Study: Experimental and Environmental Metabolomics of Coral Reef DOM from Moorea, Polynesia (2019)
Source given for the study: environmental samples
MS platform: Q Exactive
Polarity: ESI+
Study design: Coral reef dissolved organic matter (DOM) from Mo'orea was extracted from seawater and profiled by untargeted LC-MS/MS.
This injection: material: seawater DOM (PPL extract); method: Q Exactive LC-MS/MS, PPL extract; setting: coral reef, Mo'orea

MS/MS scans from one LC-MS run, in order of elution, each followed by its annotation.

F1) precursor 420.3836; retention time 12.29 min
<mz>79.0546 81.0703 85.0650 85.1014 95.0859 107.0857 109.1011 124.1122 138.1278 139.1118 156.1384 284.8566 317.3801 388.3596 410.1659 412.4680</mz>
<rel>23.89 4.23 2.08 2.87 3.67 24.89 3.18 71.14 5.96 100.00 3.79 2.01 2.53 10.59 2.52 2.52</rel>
Ion C27H50NO2+, likely [M+H]+ of C27H49NO2; structure open. Confidence 0.78.
Peak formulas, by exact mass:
- 79.0546 C6H7+
- 81.0703 C6H9+
- 107.0857 C8H11+
- 124.1122 C8H14N+
- 138.1278 C9H16N+
- 139.1118 C9H15O+

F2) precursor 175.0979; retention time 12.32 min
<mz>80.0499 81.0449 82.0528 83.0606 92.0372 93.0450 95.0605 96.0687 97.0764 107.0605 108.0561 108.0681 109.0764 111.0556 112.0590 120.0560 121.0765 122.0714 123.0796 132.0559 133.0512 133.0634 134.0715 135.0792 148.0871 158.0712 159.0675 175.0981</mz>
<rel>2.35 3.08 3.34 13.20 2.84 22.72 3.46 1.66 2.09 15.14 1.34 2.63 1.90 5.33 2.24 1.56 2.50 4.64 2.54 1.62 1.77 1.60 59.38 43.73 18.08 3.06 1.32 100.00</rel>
The ion is C9H11N4+. Confidence 0.97.
Peak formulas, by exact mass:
- 81.0449 C4H5N2+
- 83.0606 C4H7N2+
- 93.0450 C5H5N2+
- 95.0605 C5H7N2+
- 107.0605 C6H7N2+
- 121.0765 C7H9N2+
- 122.0714 C6H8N3+
- 134.0715 C7H8N3+
- 135.0792 C7H9N3+•
- 148.0871 C8H10N3+
- 158.0712 C9H8N3+
- 175.0981 C9H11N4+ (precursor)

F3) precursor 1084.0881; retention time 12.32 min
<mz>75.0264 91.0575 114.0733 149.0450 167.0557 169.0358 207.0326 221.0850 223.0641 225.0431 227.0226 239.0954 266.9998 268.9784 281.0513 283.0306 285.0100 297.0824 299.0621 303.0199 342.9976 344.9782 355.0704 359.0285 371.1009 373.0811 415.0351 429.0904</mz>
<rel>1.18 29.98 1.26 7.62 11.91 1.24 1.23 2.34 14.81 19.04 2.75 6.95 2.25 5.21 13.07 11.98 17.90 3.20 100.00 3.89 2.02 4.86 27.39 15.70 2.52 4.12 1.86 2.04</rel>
Unknown.

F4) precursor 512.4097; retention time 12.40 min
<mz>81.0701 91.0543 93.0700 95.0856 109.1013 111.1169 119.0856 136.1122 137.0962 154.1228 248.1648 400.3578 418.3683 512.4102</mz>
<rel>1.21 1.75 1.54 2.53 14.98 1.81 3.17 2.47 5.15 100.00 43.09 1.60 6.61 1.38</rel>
The ion is C33H54NO3+. Confidence 0.99.
Peak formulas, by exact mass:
- 109.1013 C8H13+
- 137.0962 C9H13O+
- 154.1228 C9H16NO+
- 248.1648 C15H22NO2+
- 418.3683 C27H48NO2+
- 512.4102 C33H54NO3+ (precursor)

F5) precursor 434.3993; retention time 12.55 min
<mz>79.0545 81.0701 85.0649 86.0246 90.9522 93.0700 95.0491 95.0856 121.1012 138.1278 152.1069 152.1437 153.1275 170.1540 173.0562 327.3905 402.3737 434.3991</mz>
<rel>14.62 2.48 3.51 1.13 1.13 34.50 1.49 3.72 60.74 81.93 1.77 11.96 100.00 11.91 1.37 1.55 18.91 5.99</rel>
Ion C28H52NO2+, likely [M+H]+ of C28H51NO2; structure open. Confidence 0.78.
Peak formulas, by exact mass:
- 79.0545 C6H7+
- 93.0700 C7H9+
- 121.1012 C9H13+
- 138.1278 C9H16N+
- 152.1437 C10H18N+
- 153.1275 C10H17O+
- 170.1540 C10H20NO+
- 402.3737 C27H48NO+
- 434.3991 C28H52NO2+ (precursor)

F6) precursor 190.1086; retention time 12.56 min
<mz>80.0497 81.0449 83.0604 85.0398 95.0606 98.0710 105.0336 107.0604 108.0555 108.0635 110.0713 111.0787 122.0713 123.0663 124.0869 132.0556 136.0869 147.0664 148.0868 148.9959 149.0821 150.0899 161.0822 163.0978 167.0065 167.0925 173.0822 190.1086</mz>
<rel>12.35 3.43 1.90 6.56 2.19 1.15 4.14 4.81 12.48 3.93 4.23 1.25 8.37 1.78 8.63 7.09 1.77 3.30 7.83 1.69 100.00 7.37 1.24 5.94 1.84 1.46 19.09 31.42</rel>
The ion is C9H12N5+. Confidence 0.99.
Peak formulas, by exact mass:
- 80.0497 C5H6N+
- 107.0604 C6H7N2+
- 108.0555 C5H6N3+
- 110.0713 C5H8N3+
- 122.0713 C6H8N3+
- 124.0869 C6H10N3+
- 132.0556 C7H6N3+
- 148.0868 C8H10N3+
- 149.0821 C7H9N4+
- 163.0978 C8H11N4+
- 173.0822 C9H9N4+
- 190.1086 C9H12N5+ (precursor)

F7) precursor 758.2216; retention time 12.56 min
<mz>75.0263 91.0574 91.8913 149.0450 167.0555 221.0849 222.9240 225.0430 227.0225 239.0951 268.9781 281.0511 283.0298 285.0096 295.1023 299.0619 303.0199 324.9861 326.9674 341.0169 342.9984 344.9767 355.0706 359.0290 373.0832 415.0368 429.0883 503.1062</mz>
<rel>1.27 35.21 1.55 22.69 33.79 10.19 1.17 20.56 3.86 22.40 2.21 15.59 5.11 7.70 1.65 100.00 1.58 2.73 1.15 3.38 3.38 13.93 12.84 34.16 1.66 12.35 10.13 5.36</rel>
Unknown.

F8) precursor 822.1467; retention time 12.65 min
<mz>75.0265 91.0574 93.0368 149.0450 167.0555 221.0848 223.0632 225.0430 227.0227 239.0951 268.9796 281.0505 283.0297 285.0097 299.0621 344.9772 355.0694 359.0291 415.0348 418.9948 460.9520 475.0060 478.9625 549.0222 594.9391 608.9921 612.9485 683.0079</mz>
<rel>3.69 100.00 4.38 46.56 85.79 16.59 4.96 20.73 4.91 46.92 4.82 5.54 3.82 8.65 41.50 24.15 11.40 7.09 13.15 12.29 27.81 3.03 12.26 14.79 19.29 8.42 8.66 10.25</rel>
Unassigned.

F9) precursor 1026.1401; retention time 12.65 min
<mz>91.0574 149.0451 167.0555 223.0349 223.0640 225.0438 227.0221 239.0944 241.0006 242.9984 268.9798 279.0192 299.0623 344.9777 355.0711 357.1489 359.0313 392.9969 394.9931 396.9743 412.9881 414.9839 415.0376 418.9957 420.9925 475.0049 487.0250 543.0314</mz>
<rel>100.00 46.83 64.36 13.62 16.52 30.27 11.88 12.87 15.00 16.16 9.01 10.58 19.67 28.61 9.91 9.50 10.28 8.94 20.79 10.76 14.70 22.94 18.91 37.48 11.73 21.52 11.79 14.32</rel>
Unassigned.

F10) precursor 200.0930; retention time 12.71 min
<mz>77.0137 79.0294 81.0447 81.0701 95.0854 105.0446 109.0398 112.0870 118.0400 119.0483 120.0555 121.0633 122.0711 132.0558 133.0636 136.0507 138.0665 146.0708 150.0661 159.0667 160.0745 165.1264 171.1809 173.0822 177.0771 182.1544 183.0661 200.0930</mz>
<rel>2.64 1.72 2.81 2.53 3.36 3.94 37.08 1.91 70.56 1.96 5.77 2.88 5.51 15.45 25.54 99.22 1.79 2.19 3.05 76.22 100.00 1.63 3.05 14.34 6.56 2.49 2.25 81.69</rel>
The ion is C10H10N5+. Confidence 0.93.
Peak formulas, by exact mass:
- 118.0400 C6H4N3+
- 120.0555 C6H6N3+
- 122.0711 C6H8N3+
- 132.0558 C7H6N3+
- 133.0636 C7H7N3+•
- 159.0667 C8H7N4+
- 160.0745 C8H8N4+•
- 173.0822 C9H9N4+
- 200.0930 C10H10N5+ (precursor)

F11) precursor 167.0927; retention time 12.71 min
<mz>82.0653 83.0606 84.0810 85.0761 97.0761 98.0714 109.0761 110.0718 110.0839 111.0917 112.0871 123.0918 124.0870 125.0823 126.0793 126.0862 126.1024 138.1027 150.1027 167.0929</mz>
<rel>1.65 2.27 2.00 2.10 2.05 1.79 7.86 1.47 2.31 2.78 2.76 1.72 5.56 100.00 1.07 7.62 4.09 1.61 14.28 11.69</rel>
Ion C7H11N4O+, likely [M+H]+ of C7H10N4O; structure open. Class: Organonitrogen compounds. Confidence 0.94.
Structure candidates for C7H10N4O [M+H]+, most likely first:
- CC(=O)Nc1nc(C)nc(C)n1 (in silico) (0.06)
- CC(=O)Nc1nnc(C)c(C)n1 (in silico) (0.05)
- N-[6-(methylamino)pyrimidin-4-yl]acetamide, CNc1cc(NC(C)=O)ncn1 (0.04)
- none of these (0.85)
Peak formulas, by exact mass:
- 109.0761 C6H9N2+
- 124.0870 C6H10N3+
- 125.0823 C5H9N4+
- 167.0929 C7H11N4O+ (precursor)

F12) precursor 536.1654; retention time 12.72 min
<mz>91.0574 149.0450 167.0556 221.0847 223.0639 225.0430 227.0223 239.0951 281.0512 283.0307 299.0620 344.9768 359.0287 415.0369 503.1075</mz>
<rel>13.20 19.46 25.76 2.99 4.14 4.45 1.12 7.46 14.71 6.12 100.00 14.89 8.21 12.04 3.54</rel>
Unknown.
